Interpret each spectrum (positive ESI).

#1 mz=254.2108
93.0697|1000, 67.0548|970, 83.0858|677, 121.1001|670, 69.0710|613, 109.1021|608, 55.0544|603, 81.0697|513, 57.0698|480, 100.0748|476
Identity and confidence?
Composition C15H28NO2+; not identified further. (p = 0.98).
Fragment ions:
- m/z 121.1001 C9H13+
- m/z 93.0697 C7H9+
- m/z 83.0858 C6H11+
- m/z 81.0697 C6H9+
- m/z 67.0548 C5H7+
- m/z 57.0698 C4H9+
- m/z 55.0544 C4H7+

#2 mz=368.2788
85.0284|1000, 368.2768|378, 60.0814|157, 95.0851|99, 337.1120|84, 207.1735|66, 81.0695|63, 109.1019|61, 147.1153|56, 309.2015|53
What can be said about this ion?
Composition C21H38NO4+; not identified further. Class: Fatty Acyls. (p = 1.00).
Fragment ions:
- m/z 368.2768 C21H38NO4+ precursor
- m/z 207.1735 C14H23O+
- m/z 109.1019 C8H13+
- m/z 95.0851 C7H11+
- m/z 85.0284 C4H5O2+
- m/z 81.0695 C6H9+
- m/z 60.0814 C3H10N+

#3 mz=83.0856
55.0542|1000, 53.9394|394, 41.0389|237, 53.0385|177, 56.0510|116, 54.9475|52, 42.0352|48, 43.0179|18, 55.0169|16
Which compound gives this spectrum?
Composition C6H11+; not identified further. (p = 0.94).
Fragment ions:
- m/z 55.0542 C4H7+
- m/z 53.0385 C4H5+
- m/z 41.0389 C3H5+

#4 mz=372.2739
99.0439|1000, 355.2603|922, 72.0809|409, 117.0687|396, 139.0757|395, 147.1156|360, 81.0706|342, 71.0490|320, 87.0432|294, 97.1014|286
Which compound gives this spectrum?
Composition C20H38NO5+; not identified further. (p = 0.93).
Fragment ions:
- m/z 147.1156 C11H15+
- m/z 139.0757 C8H11O2+
- m/z 117.0687 C9H9+
- m/z 99.0439 C5H7O2+
- m/z 97.1014 C7H13+
- m/z 87.0432 C4H7O2+
- m/z 81.0706 C6H9+
- m/z 71.0490 C4H7O+

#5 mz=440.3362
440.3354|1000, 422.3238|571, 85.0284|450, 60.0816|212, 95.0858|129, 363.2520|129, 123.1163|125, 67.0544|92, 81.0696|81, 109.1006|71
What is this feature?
Fragments are those of a acylcarnitine. Mass fits CAR 18:2;O, C25H45NO5, as [M+H]+.
Fragment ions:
- m/z 440.3354 C25H46NO5+ precursor
- m/z 363.2520 C22H35O4+
- m/z 123.1163 C9H15+
- m/z 109.1006 C8H13+
- m/z 95.0858 C7H11+
- m/z 85.0284 C4H5O2+
- m/z 81.0696 C6H9+
- m/z 67.0544 C5H7+
- m/z 60.0816 C3H10N+

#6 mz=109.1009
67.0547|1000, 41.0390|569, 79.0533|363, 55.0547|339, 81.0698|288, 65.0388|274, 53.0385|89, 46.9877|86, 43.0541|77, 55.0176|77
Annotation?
Composition C8H13+; not identified further. (p = 0.99).
Fragment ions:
- m/z 81.0698 C6H9+
- m/z 79.0533 C6H7+
- m/z 67.0547 C5H7+
- m/z 65.0388 C5H5+
- m/z 55.0547 C4H7+
- m/z 53.0385 C4H5+
- m/z 43.0541 C3H7+
- m/z 41.0390 C3H5+

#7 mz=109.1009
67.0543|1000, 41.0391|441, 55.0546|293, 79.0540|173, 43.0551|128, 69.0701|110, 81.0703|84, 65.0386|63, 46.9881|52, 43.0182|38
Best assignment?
Composition C8H13+; not identified further. (p = 0.99).
Fragment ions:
- m/z 81.0703 C6H9+
- m/z 79.0540 C6H7+
- m/z 69.0701 C5H9+
- m/z 67.0543 C5H7+
- m/z 65.0386 C5H5+
- m/z 55.0546 C4H7+
- m/z 43.0551 C3H7+
- m/z 41.0391 C3H5+

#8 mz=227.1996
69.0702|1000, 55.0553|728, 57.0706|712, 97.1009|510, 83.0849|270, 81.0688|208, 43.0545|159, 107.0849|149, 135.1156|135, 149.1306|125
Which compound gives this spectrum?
Composition C14H27O2+; not identified further. (p = 0.97).
Chance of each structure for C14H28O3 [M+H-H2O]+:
- 0.06 hydroxytetradecanoate, CCCCCCCCCCCC(O)CC(=O)O
- 0.94 none of these
Fragment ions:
- m/z 107.0849 C8H11+
- m/z 97.1009 C7H13+
- m/z 83.0849 C6H11+
- m/z 81.0688 C6H9+
- m/z 69.0702 C5H9+
- m/z 57.0706 C4H9+
- m/z 43.0545 C3H7+

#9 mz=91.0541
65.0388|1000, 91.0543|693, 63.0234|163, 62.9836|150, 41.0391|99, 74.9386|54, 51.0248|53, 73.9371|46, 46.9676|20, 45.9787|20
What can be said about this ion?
Composition C7H7+; not identified further. (p = 0.99).
Fragment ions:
- m/z 91.0543 C7H7+ precursor
- m/z 65.0388 C5H5+
- m/z 63.0234 C5H3+
- m/z 41.0391 C3H5+

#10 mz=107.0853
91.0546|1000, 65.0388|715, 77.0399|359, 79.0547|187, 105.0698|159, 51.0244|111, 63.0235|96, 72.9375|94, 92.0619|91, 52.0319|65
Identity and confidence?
Composition C8H11+; not identified further. (p = 1.00).
Fragment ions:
- m/z 91.0546 C7H7+
- m/z 79.0547 C6H7+
- m/z 65.0388 C5H5+
- m/z 63.0235 C5H3+

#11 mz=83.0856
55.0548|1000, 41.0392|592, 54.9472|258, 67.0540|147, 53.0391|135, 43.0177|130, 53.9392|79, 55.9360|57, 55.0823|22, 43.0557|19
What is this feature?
Composition C6H11+; not identified further. (p = 0.94).
Fragment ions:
- m/z 67.0540 C5H7+
- m/z 55.0548 C4H7+
- m/z 53.0391 C4H5+
- m/z 41.0392 C3H5+

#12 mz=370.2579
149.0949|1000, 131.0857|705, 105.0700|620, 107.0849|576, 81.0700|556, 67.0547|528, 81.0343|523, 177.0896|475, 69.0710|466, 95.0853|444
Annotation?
Ion C20H36NO5+, likely [M+NH4]+ of C20H32O5; structure open. (p = 0.92).
Chance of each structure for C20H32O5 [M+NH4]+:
- 0.11 PGI2, CCCCCC(O)C=CC1C(O)CC2OC(=CCCCC(=O)O)CC21
- 0.07 Thromboxane A2, CCCCCC(O)C=CC1OC2CC(O2)C1CC=CCCCC(=O)O
- 0.82 none of these
Fragment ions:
- m/z 149.0949 C10H13O+
- m/z 131.0857 C10H11+
- m/z 107.0849 C8H11+
- m/z 105.0700 C8H9+
- m/z 95.0853 C7H11+
- m/z 81.0700 C6H9+
- m/z 81.0343 C5H5O+
- m/z 67.0547 C5H7+

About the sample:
Species: Homo sapiens
Mass spectrometer: 6545 Q-TOF LC/MS
Study: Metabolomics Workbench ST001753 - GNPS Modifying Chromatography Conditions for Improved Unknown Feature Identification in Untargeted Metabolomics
Keywords: GNPS
